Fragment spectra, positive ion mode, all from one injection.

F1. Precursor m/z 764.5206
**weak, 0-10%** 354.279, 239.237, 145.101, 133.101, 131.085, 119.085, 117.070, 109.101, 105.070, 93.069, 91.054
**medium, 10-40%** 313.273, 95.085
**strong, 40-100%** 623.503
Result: Fragments: 313.273 C19H37O3+, 95.085 C7H11+. [M+H]+ of PE 38:6, C43H74NO8P (rule-based lipid annotation). Observed at 18.7 min.

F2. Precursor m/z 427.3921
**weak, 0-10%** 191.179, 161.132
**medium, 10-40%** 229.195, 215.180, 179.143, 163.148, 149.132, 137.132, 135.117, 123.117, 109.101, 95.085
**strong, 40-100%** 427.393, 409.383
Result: Assigned ions: 409.383 C30H49+, 179.143 C12H19O+, 109.101 C8H13+. Ion C30H51O+, likely [M+H]+ of C30H50O; structure open. Confidence 0.71. Observed at 19.2 min.
Possible structures for C30H50O [M+H]+ (probability): obtusifoliol, C=C(CCC(C)C1CCC2(C)C3=C(CCC12C)C1(C)CCC(O)C(C)C1CC3)C(C)C (12%); cycloartenol, CC(C)=CCCC(C)C1CCC2(C)C3CCC4C(C)(C)C(O)CCC45CC35CCC12C (7%); lanosterol, CC(C)=CCCC(C)C1CCC2(C)C3=C(CCC12C)C1(C)CCC(O)C(C)(C)C1CC3 (6%); Citrostadienol, CC=C(CCC(C)C1CCC2C3=CCC4C(C)C(O)CCC4(C)C3CCC21C)C(C)C (6%); C=C(CCC=C(C)CCC=C(C)C)C1CCC2C1(C)CCC1C(C)(C)C(O)CCC12C (4%); not listed (65%)

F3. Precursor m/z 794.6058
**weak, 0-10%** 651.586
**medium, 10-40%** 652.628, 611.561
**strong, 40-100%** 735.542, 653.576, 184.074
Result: [M+H]+ of PC O-38:5, C46H84NO7P (rule-based lipid annotation). Observed at 20.0 min.

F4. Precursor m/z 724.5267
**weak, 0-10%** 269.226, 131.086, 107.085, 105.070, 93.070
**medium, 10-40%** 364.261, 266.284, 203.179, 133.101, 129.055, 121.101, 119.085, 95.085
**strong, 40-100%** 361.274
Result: Fragments: 364.261 C18H39NO4P+, 361.274 C23H37O3+, 266.284 C18H36N+. Composition C41H75NO7P+; not identified further. Class: Glycerophospholipids. Confidence 1.00. Observed at 20.1 min.

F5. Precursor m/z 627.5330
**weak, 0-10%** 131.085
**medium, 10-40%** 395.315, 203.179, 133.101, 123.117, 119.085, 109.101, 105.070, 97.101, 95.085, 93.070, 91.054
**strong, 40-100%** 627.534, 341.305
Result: Main product ions: 341.305 C21H41O3+, 95.085 C7H11+. Composition C41H71O4+; not identified further. Confidence 0.96. Observed at 20.9 min.

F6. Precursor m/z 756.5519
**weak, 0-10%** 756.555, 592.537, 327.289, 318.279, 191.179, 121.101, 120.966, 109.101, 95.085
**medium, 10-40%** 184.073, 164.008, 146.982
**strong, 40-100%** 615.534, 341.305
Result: Composition C42H79NO8P+; not identified further. Class: Glycerophospholipids. Confidence 1.00. Observed at 21.5 min.

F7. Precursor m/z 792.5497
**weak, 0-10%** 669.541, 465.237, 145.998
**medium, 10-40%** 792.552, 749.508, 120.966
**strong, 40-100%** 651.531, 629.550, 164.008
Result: Peaks explained: 749.508 C41H75NaO8P+, 465.237 C23H39NaO6P+, 164.008 C2H8NNaO4P+. Ion C43H80NNaO8P+, likely [M+Na]+ of C43H80NO8P; structure open. Confidence 0.96. Observed at 21.7 min.

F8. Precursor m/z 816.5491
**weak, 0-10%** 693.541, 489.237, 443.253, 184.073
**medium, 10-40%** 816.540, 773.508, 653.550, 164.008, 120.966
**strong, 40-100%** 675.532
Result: Assigned ions: 773.508 C43H75NaO8P+, 489.237 C25H39NaO6P+, 164.008 C2H8NNaO4P+. Lipid PE 40:5 (C45H80NO8P, [M+Na]+); chains and positions are not fixed. Confidence 0.93. Observed at 21.7 min.

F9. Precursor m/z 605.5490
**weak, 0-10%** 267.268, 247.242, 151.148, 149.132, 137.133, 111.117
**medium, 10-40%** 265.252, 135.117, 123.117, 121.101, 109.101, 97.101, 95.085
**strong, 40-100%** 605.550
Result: Peaks explained: 109.101 C8H13+, 95.085 C7H11+. Composition C39H73O4+; not identified further. Confidence 0.96. Observed at 22.2 min.

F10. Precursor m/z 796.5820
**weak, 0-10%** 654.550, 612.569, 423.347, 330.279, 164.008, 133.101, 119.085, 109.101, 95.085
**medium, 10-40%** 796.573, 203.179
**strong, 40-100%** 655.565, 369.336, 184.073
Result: Fragments: 655.565 C43H75O4+, 369.336 C23H45O3+, 203.179 C15H23+, 184.073 C5H15NO4P+. Composition C45H83NO8P+; not identified further. Class: Glycerophospholipids. Confidence 1.00. Observed at 22.4 min.

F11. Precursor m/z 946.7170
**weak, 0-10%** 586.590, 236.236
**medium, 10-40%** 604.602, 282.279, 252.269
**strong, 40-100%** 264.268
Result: Fragment formulas: 604.602 C40H78NO2+, 282.279 C18H36NO+, 264.268 C18H34N+, 252.269 C17H34N+. Ion C52H100NO13+, likely [M+H]+ of C52H99NO13; structure open. Confidence 0.98. Observed at 23.0 min.

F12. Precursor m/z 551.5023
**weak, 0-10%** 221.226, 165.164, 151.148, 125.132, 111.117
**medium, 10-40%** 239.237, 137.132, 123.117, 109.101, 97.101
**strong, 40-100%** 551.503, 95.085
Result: Fragments: 239.237 C16H31O+, 137.132 C10H17+, 123.117 C9H15+, 109.101 C8H13+, 97.101 C7H13+, 95.085 C7H11+. Composition C35H67O4+; not identified further. Confidence 1.00. Observed at 23.1 min.

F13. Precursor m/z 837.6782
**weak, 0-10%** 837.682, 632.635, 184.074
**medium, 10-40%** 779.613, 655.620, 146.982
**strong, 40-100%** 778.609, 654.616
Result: Main product ions: 778.609 C44H86NNaO6P+, 146.982 C2H5NaO4P+. Ion C47H95N2NaO6P+, likely [M+Na]+ of C47H95N2O6P; structure open. Confidence 0.99. Observed at 23.5 min.

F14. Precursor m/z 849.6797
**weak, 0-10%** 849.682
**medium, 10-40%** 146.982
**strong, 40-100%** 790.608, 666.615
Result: Main product ions: 790.608 C45H86NNaO6P+, 666.615 C43H81NNaO2+, 146.982 C2H5NaO4P+. Lipid SM 43:2;O2 (C48H95N2O6P, [M+Na]+); chains and positions are not fixed. Confidence 0.97. Observed at 23.6 min.

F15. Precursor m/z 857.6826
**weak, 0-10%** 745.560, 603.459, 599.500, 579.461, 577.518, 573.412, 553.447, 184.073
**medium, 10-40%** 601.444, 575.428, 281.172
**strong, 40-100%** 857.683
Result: Peaks explained: 601.444 C35H62NaO6+, 281.172 C14H26NaO4+. Ion C51H94NaO8+, likely [M+Na]+ of C51H94O8; structure open. Class: Glycerolipids. Confidence 0.97. Observed at 25.6 min.

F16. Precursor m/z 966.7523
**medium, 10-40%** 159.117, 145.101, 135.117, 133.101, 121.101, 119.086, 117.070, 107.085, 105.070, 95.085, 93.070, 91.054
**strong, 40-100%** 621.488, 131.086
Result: Main product ions: 621.488 C41H65O4+, 131.086 C10H11+. Lipid: TG 60:13 (C63H96O6, [M+NH4]+). Observed at 25.9 min.

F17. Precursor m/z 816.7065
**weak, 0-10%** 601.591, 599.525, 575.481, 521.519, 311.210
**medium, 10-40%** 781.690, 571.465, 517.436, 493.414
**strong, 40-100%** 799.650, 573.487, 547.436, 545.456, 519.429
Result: Fragments: 547.436 C34H59O5+, 545.456 C35H61O4+. Composition C51H94NO6+; not identified further. Confidence 1.00. Observed at 26.1 min.

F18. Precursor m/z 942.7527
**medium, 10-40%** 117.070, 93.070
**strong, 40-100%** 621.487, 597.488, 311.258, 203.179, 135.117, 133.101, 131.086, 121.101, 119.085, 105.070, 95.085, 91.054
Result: Main product ions: 621.487 C41H65O4+, 597.488 C39H65O4+, 311.258 C19H35O3+. [M+NH4]+ of TG 58:11, C61H96O6 (rule-based lipid annotation). Observed at 26.1 min.

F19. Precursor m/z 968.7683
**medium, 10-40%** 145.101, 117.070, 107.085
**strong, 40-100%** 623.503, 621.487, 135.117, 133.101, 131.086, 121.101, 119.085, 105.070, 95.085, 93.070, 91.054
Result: Peaks explained: 623.503 C41H67O4+, 621.487 C41H65O4+. triacylglycerol; TG 60:12; C63H98O6; [M+NH4]+. Observed at 26.3 min.

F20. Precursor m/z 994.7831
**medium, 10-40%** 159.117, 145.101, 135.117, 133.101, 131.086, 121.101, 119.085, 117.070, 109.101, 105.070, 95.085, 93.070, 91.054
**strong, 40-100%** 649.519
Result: Fragment formulas: 649.519 C43H69O4+, 131.086 C10H11+, 95.085 C7H11+. Level 3: TG 62:13 | C65H100O6 | [M+NH4]+. Observed at 26.5 min.

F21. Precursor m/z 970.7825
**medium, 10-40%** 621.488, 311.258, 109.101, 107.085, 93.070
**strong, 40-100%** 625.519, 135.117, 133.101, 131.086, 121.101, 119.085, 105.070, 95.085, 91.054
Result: Main product ions: 625.519 C41H69O4+, 121.101 C9H13+, 119.085 C9H11+. Level 3: TG 60:11 | C63H100O6 | [M+NH4]+. Observed at 26.5 min.

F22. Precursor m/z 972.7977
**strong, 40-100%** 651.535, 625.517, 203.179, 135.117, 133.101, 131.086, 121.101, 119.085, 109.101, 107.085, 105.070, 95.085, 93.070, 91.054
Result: Assigned ions: 651.535 C43H71O4+, 121.101 C9H13+, 95.085 C7H11+, 91.054 C7H7+. triacylglycerol; TG 60:10; C63H102O6; [M+NH4]+. Observed at 26.8 min.

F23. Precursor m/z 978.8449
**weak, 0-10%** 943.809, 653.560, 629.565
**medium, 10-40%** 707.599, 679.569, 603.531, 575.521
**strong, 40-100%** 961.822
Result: triacylglycerol; TG 60:7; C63H108O6; [M+NH4]+. Observed at 27.8 min.

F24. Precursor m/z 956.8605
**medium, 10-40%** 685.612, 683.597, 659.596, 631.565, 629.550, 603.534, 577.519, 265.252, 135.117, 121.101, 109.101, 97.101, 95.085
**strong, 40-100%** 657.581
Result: Fragments: 657.581 C43H77O4+, 631.565 C41H75O4+, 603.534 C39H71O4+. Lipid: TG 58:4 (C61H110O6, [M+NH4]+). Observed at 28.4 min.

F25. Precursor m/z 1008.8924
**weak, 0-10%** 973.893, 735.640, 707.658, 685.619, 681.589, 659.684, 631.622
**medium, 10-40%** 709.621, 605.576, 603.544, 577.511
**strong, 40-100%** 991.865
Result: Composition C65H118NO6+; not identified further. Class: Glycerolipids. Confidence 0.91. Observed at 28.6 min.

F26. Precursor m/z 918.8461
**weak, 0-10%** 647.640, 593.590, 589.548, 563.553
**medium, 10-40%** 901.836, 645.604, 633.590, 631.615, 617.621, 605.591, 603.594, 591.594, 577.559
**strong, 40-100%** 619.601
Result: Composition C58H112NO6+; not identified further. Class: Glycerolipids. Confidence 0.96. Observed at 28.6 min.

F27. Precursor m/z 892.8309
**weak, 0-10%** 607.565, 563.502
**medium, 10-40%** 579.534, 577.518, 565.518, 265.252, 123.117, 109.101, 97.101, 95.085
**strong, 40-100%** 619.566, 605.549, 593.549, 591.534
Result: Fragment formulas: 619.566 C40H75O4+, 605.549 C39H73O4+, 593.549 C38H73O4+, 591.534 C38H71O4+, 579.534 C37H71O4+, 577.518 C37H69O4+. [M+NH4]+ of TG 53:1, C56H106O6 (rule-based lipid annotation). Observed at 28.6 min.

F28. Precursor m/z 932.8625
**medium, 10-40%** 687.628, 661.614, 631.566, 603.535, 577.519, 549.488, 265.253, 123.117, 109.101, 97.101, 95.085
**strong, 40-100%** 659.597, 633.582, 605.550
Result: Main product ions: 659.597 C43H79O4+, 633.582 C41H77O4+, 631.566 C41H75O4+, 605.550 C39H73O4+, 577.519 C37H69O4+, 549.488 C35H65O4+. triacylglycerol; TG 56:2; C59H110O6; [M+NH4]+. Sum composition; the individual chains are not resolved. Observed at 28.8 min.

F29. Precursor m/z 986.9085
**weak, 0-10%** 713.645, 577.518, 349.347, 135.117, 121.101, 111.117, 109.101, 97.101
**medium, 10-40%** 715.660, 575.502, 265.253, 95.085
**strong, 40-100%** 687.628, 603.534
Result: Assigned ions: 687.628 C45H83O4+, 603.534 C39H71O4+, 575.502 C37H67O4+. [M+NH4]+ of TG 60:3, C63H116O6 (rule-based lipid annotation). Observed at 29.1 min.

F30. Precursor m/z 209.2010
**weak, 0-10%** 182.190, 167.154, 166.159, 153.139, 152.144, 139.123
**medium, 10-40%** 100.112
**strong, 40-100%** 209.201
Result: Peaks explained: 182.190 C12H24N+, 153.139 C9H17N2+, 139.123 C8H15N2+, 100.112 C6H14N+. Ion C13H25N2+, likely [M+H]+ of C13H24N2; structure open. Confidence 0.82. Observed at 30.3 min.

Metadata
Organism or sample type: Homo sapiens
Instrument: LTQ Orbitrap Velos
Treatment: Zika virus infection
Method: positive ion mode lipidomics, LC-MS/MS
Strain: Huh7 cell line
Time: 24 h post infection
Material: cultured cells (lipid extract)
Project: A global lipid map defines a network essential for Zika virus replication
